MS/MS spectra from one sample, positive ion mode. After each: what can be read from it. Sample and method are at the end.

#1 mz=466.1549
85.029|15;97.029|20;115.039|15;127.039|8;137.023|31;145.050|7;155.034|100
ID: Ion formula C18H28NO13+; adduct and structure open. Eluted at 137 s.
Fragment ions: 85.029 = C4H5O2+ | 97.029 = C5H5O2+ | 115.039 = C5H7O3+ | 127.039 = C6H7O3+ | 137.023 = C7H5O3+ | 145.050 = C6H9O4+ | 155.034 = C7H7O4+

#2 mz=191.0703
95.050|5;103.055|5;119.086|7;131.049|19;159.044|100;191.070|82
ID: Level 3: related to the [M+H-H2O]+ ion of Sinapyl alcohol, COc1cc(C=CCO)cc(OC)c1O, with -H2 (-2.0157 Da). That gives C11H11O3+. The formula is firmer than the structure. Eluted at 137 s.
Fragment ions: 95.050 = C6H7O+ | 103.055 = C8H7+ | 119.086 = C9H11+ | 131.049 = C9H7O+ | 159.044 = C10H7O2+ | 191.070 = precursor

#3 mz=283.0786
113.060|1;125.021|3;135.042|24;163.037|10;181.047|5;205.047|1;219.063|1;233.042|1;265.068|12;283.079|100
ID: Ion C11H16NaO7+, likely [M+Na]+ of C11H16O7; structure open. Eluted at 138 s.
Fragment ions: 113.060 = C6H9O2+ | 125.021 = C4H6NaO3+ | 135.042 = C6H8NaO2+ | 163.037 = C7H8NaO3+ | 181.047 = C7H10NaO4+ | 205.047 = C9H10NaO4+ | 219.063 = C10H12NaO4+ | 265.068 = C11H14NaO6+ | 283.079 = precursor

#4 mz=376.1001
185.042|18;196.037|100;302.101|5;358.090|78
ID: Tentative composition C16H19NNaO8+. Eluted at 139 s.
Chance of each structure for C16H19NO8 [M+Na]+: O=C(O)C(O)c1cn(C2OC(CO)C(O)C(O)C2O)c2ccccc12 (in silico) 16% | other 84%
Fragment ions: 185.042 = C6H10NaO5+ | 196.037 = C10H7NNaO2+ | 302.101 = C14H17NNaO5+ | 358.090 = C16H17NNaO7+

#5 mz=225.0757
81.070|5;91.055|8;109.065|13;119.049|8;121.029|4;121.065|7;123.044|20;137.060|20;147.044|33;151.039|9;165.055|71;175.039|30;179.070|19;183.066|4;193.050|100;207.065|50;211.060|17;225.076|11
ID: Ion formula C11H13O5+; adduct and structure open. Eluted at 139 s.
Fragment ions: 81.070 = C6H9+ | 91.055 = C7H7+ | 109.065 = C7H9O+ | 119.049 = C8H7O+ | 121.029 = C7H5O2+ | 121.065 = C8H9O+ | 123.044 = C7H7O2+ | 137.060 = C8H9O2+ | 147.044 = C9H7O2+ | 151.039 = C8H7O3+ | 165.055 = C9H9O3+ | 175.039 = C10H7O3+ | 179.070 = C10H11O3+ | 183.066 = C9H11O4+ | 193.050 = C10H9O4+ | 207.065 = C11H11O4+ | 211.060 = C10H11O5+ | 225.076 = precursor

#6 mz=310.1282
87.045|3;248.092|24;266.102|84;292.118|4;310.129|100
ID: Ion formula C15H20NO6+; adduct and structure open. Eluted at 140 s.
Chance of each structure for C15H19NO6 [M+H]+: methyl 2-amino-3,4-bis(1,3-dioxolan-2-yl)-6-methylbenzoate, COC(=O)c1c(C)cc(C2OCCO2)c(C2OCCO2)c1N 9% | CCC1(O)c2cc3n(c(=O)c2COC1O)CCC31OCCO1 3% | other 88%
Fragment ions: 87.045 = C4H7O2+ | 248.092 = C13H14NO4+ | 266.102 = C13H16NO5+ | 292.118 = C15H18NO5+ | 310.129 = precursor

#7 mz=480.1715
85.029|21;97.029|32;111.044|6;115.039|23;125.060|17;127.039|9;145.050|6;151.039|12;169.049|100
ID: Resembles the [M+NH4]+ spectrum of Primeverin (COC(=O)c1ccc(OC)cc1OC1OC(COC2OCC(O)C(O)C2O)C(O)C(O)C1O, m/z 494.1868); the precursor differs by -CH2. Likely C19H26O13, observed as [M+NH4]+. The link is tentative. Eluted at 141 s.
Fragment ions: 85.029 = C4H5O2+ | 97.029 = C5H5O2+ | 111.044 = C6H7O2+ | 115.039 = C5H7O3+ | 125.060 = C7H9O2+ | 127.039 = C6H7O3+ | 145.050 = C6H9O4+ | 151.039 = C8H7O3+ | 169.049 = C8H9O4+

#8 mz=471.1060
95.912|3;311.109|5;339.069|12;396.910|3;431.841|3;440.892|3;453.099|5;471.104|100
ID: Not annotated. Eluted at 142 s.

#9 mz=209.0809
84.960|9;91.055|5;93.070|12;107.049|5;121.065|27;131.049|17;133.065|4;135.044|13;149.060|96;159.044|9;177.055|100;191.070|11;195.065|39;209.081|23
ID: Ion formula C11H13O4+; adduct and structure open. Eluted at 142 s.
Fragment ions: 91.055 = C7H7+ | 93.070 = C7H9+ | 107.049 = C7H7O+ | 121.065 = C8H9O+ | 131.049 = C9H7O+ | 133.065 = C9H9O+ | 135.044 = C8H7O2+ | 149.060 = C9H9O2+ | 159.044 = C10H7O2+ | 177.055 = C10H9O3+ | 191.070 = C11H11O3+ | 195.065 = C10H11O4+ | 209.081 = precursor

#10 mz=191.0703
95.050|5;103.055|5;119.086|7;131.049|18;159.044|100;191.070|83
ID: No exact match. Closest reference: Sinapyl alcohol, COc1cc(C=CCO)cc(OC)c1O ([M+H-H2O]+ 193.0859), shifted by -2.0157 (-H2). That gives C11H11O3+. The formula is firmer than the structure. Eluted at 142 s.
Fragment ions: 95.050 = C6H7O+ | 103.055 = C8H7+ | 119.086 = C9H11+ | 131.049 = C9H7O+ | 159.044 = C10H7O2+ | 191.070 = precursor

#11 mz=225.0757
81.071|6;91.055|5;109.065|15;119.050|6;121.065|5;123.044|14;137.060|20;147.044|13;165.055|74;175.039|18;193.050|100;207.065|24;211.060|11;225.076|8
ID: Ion formula C11H13O5+; adduct and structure open. Eluted at 145 s.
Fragment ions: 81.071 = C6H9+ | 91.055 = C7H7+ | 109.065 = C7H9O+ | 119.050 = C8H7O+ | 121.065 = C8H9O+ | 123.044 = C7H7O2+ | 137.060 = C8H9O2+ | 147.044 = C9H7O2+ | 165.055 = C9H9O3+ | 175.039 = C10H7O3+ | 193.050 = C10H9O4+ | 207.065 = C11H11O4+ | 211.060 = C10H11O5+ | 225.076 = precursor

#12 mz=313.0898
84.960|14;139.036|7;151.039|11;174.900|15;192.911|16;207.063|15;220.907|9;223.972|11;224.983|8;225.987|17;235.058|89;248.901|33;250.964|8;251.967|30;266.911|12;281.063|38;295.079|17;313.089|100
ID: Unknown. Eluted at 145 s.

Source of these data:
Sample origin: Stachytarpheta cayennensis
Mass spectrometer: Q Exactive
Material: plant
Latitude and longitude as deposited: 21.63 N, 158.04 W
Extract: methanol-water (4:1)
Method: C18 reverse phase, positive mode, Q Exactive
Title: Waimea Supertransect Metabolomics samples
